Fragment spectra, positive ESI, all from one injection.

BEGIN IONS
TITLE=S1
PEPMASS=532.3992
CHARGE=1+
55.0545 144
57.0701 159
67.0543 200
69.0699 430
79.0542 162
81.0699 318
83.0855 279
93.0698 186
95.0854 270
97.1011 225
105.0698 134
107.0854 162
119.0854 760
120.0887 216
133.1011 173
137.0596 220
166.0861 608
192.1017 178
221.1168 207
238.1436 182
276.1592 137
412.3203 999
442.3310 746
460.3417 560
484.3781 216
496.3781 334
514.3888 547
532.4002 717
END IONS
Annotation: Best ion formula, uncertain: C32H54NO5+. tR 486 s.
Peak assignments: 55.0545: C4H7+ | 57.0701: C4H9+ | 67.0543: C5H7+ | 69.0699: C5H9+ | 79.0542: C6H7+ | 81.0699: C6H9+ | 83.0855: C6H11+ | 93.0698: C7H9+ | 95.0854: C7H11+ | 97.1011: C7H13+ | 105.0698: C8H9+ | 107.0854: C8H11+ | 119.0854: C9H11+ | 133.1011: C10H13+ | 137.0596: C8H9O2+ | 166.0861: C9H12NO2+ | 192.1017: C11H14NO2+ | 221.1168: C13H17O3+ | 238.1436: C13H20NO3+ | 276.1592: C16H22NO3+ | 412.3203: C27H42NO2+ | 442.3310: C28H44NO3+ | 460.3417: C28H46NO4+ | 484.3781: C31H50NO3+ | 496.3781: C32H50NO3+ | 514.3888: C32H52NO4+ | 532.4002: C32H54NO5+ (precursor)

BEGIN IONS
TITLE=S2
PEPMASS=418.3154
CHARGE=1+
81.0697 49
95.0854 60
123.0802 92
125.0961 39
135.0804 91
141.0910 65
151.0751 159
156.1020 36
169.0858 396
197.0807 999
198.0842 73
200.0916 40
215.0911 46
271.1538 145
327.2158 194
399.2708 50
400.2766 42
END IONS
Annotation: Likely formula C22H40O6 ([M+NH4]+, ion C22H44NO6+). tR 494 s.
Peak assignments: 81.0697: C6H9+ | 95.0854: C7H11+ | 123.0802: C8H11O+ | 135.0804: C9H11O+ | 141.0910: C8H13O2+ | 151.0751: C9H11O2+ | 169.0858: C9H13O3+ | 197.0807: C10H13O4+ | 200.0916: C9H14NO4+ | 215.0911: C10H15O5+

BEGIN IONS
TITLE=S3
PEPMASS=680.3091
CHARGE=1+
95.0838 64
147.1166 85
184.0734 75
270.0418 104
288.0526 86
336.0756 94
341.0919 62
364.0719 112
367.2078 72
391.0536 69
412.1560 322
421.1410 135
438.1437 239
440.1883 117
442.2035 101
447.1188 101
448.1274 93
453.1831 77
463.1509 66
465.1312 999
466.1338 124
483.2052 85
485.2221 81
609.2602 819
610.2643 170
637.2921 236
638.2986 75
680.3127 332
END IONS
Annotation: No confident match or formula. tR 503 s.

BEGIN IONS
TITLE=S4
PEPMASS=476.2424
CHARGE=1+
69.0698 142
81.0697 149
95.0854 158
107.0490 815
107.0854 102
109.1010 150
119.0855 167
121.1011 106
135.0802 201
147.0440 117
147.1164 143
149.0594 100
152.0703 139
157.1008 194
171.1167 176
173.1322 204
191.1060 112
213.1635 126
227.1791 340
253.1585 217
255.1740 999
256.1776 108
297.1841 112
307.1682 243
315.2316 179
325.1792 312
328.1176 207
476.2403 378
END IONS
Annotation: Ion formula C29H34NO5+; adduct and structure open. tR 477 s.
Peak assignments: 69.0698: C5H9+ | 81.0697: C6H9+ | 95.0854: C7H11+ | 107.0490: C7H7O+ | 107.0854: C8H11+ | 109.1010: C8H13+ | 119.0855: C9H11+ | 135.0802: C9H11O+ | 147.0440: C9H7O2+ | 147.1164: C11H15+ | 149.0594: C9H9O2+ | 152.0703: C8H10NO2+ | 157.1008: C12H13+ | 171.1167: C13H15+ | 173.1322: C13H17+ | 191.1060: C12H15O2+ | 213.1635: C16H21+ | 227.1791: C17H23+ | 253.1585: C18H21O+ | 255.1740: C18H23O+ | 297.1841: C20H25O2+ | 307.1682: C21H23O2+ | 325.1792: C21H25O3+ | 328.1176: C18H18NO5+ | 476.2403: C29H34NO5+ (precursor)

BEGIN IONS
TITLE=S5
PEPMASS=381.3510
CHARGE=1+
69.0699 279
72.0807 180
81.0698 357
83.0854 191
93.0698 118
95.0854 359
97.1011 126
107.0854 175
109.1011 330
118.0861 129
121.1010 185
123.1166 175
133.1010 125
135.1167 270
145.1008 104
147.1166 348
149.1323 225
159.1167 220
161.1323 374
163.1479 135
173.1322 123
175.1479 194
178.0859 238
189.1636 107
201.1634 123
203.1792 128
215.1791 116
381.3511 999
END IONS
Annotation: Ion formula C28H45+; adduct and structure open. tR 499 s.
Peak assignments: 69.0699: C5H9+ | 81.0698: C6H9+ | 83.0854: C6H11+ | 93.0698: C7H9+ | 95.0854: C7H11+ | 97.1011: C7H13+ | 107.0854: C8H11+ | 109.1011: C8H13+ | 123.1166: C9H15+ | 133.1010: C10H13+ | 135.1167: C10H15+ | 145.1008: C11H13+ | 147.1166: C11H15+ | 149.1323: C11H17+ | 159.1167: C12H15+ | 161.1323: C12H17+ | 163.1479: C12H19+ | 173.1322: C13H17+ | 175.1479: C13H19+ | 189.1636: C14H21+ | 201.1634: C15H21+ | 203.1792: C15H23+ | 215.1791: C16H23+ | 381.3511: C28H45+ (precursor)

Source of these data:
Sample origin: Alternaria
Acquired on: Q Exactive
Extract: ethyl acetate
Method: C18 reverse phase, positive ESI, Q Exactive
Time: 3 weeks
Material: fungal culture extract
Title: Chemical and Genetic Fungal Diversity
Tags: LCMS, ALTERNARIA
